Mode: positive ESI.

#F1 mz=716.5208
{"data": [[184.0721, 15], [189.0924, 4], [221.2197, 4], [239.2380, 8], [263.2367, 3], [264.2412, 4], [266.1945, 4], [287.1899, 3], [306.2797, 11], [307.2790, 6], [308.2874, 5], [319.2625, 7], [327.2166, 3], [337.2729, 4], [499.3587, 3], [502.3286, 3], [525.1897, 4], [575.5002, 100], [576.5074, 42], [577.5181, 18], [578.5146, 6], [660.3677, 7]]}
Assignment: Composition C39H75NO8P+; not identified further. (p = 1.00). Observed at 474 s.
Peak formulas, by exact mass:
  m/z 184.0721 C9H12O4+•
  m/z 306.2797 C20H36NO+
  m/z 319.2625 C21H35O2+
  m/z 337.2729 C21H37O3+
  m/z 575.5002 C37H67O4+
  m/z 577.5181 C37H69O4+

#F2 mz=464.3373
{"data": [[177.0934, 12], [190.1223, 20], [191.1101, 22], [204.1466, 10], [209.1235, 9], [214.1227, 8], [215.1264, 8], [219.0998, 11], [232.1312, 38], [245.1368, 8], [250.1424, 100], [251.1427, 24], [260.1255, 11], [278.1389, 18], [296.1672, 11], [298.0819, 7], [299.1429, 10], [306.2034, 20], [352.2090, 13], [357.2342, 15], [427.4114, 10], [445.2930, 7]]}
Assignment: Composition C27H46NO5+; not identified further. (p = 0.92). Observed at 524 s.
Peak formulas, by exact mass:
  m/z 190.1223 C12H16NO+
  m/z 214.1227 C14H16NO+
  m/z 250.1424 C14H20NO3+
  m/z 251.1427 C18H19O+
  m/z 278.1389 C15H20NO4+

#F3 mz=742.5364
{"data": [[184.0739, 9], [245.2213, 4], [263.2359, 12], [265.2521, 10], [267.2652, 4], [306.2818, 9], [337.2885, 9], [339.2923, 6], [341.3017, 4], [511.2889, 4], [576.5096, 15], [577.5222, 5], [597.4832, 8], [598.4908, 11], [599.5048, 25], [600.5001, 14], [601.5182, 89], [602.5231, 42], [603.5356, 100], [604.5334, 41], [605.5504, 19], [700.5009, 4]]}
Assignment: Composition C41H77NO8P+; not identified further. (p = 0.99). Observed at 528 s.
Peak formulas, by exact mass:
  m/z 184.0739 C5H15NO4P+
  m/z 263.2359 C18H31O+
  m/z 265.2521 C18H33O+
  m/z 337.2885 C25H37+
  m/z 576.5096 C33H71NO4P+
  m/z 597.4832 C32H70O7P+
  m/z 599.5048 C39H67O4+
  m/z 600.5001 C38H66NO4+
  m/z 601.5182 C39H69O4+
  m/z 603.5356 C39H71O4+
  m/z 605.5504 C39H73O4+

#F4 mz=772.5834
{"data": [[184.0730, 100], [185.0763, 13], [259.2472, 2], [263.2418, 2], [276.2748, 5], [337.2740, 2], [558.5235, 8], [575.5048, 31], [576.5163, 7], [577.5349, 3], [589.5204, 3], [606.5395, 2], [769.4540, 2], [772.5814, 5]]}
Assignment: Composition C43H83NO8P+; not identified further. (p = 0.99). Observed at 561 s.
Peak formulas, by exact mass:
  m/z 184.0730 C5H15NO4P+
  m/z 558.5235 C37H68NO2+
  m/z 575.5048 C37H67O4+
  m/z 772.5814 C43H83NO8P+ (precursor)

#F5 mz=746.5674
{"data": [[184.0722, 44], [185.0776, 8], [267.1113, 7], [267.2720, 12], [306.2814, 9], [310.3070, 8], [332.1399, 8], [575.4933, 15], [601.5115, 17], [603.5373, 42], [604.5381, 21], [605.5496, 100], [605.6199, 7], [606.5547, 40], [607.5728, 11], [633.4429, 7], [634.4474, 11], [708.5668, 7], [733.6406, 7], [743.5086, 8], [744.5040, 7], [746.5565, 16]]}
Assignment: Composition C41H81NO8P+; not identified further. Class: Glycerophospholipids. (p = 0.98). Observed at 579 s.
Peak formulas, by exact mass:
  m/z 184.0722 C5H15NO4P+
  m/z 332.1399 C18H23NO3P+
  m/z 605.5496 C39H73O4+

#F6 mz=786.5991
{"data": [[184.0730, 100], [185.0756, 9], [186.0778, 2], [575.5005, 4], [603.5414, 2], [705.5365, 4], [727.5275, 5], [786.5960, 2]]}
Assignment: Composition C44H85NO8P+; not identified further. (p = 1.00). Observed at 592 s.
Peak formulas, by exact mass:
  m/z 184.0730 C5H15NO4P+
  m/z 575.5005 C37H67O4+
  m/z 727.5275 C41H76O8P+ (loss of C3H9N)
  m/z 786.5960 C44H85NO8P+ (precursor)

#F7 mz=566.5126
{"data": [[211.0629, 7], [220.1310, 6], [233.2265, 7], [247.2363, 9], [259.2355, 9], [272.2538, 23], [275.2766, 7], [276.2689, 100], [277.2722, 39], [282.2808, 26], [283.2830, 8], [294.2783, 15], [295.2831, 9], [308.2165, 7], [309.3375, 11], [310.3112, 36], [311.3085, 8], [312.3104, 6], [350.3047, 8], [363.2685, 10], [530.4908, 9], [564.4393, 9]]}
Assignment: Composition C35H68NO4+; not identified further. (p = 0.91). Observed at 621 s.
Peak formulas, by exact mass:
  m/z 233.2265 C17H29+
  m/z 276.2689 C19H34N+
  m/z 294.2783 C19H36NO+
  m/z 310.3112 C20H40NO+
  m/z 350.3047 C22H40NO2+
  m/z 530.4908 C35H64NO2+ (loss of 2 H2O)

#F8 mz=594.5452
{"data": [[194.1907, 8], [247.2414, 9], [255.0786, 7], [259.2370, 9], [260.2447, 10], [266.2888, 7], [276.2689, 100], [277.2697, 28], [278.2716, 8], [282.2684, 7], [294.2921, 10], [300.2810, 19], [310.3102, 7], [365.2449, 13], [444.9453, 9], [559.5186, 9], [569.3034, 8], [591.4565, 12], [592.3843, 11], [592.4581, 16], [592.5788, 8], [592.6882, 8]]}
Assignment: Composition C37H72NO4+; not identified further. (p = 0.93). Observed at 657 s.
Peak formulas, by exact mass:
  m/z 194.1907 C13H24N+
  m/z 247.2414 C18H31+
  m/z 276.2689 C19H34N+
  m/z 300.2810 C22H36+•
  m/z 310.3102 C20H40NO+

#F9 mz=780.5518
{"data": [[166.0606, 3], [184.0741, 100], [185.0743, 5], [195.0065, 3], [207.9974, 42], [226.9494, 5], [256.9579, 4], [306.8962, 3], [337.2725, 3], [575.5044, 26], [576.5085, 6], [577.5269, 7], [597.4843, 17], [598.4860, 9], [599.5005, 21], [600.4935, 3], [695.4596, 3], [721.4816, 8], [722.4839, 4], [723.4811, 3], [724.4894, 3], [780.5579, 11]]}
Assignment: Composition C42H80NNaO8P+; not identified further. Another ion of the same compound would help confirm this. (p = 0.93). Observed at 730 s.
Peak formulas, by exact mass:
  m/z 207.9974 C3H8NNaO6P+
  m/z 575.5044 C37H67O4+
  m/z 780.5579 C42H80NNaO8P+ (precursor)

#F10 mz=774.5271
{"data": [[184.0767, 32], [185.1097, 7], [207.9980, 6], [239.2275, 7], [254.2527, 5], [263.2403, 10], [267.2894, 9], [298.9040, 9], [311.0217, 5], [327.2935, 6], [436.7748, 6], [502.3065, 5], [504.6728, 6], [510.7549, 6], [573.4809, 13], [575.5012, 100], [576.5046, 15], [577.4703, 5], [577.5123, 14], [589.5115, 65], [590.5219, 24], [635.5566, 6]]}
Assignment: Composition C41H77NO10P+; not identified further. (p = 0.98). Observed at 731 s.
Peak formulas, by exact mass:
  m/z 575.5012 C37H67O4+

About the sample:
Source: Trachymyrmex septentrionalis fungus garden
Acquired on: maXis
Extract: dichloromethane/methanol
Material: fungus garden
Method: C18 reversed phase, ESI, maXis Q-TOF
Title: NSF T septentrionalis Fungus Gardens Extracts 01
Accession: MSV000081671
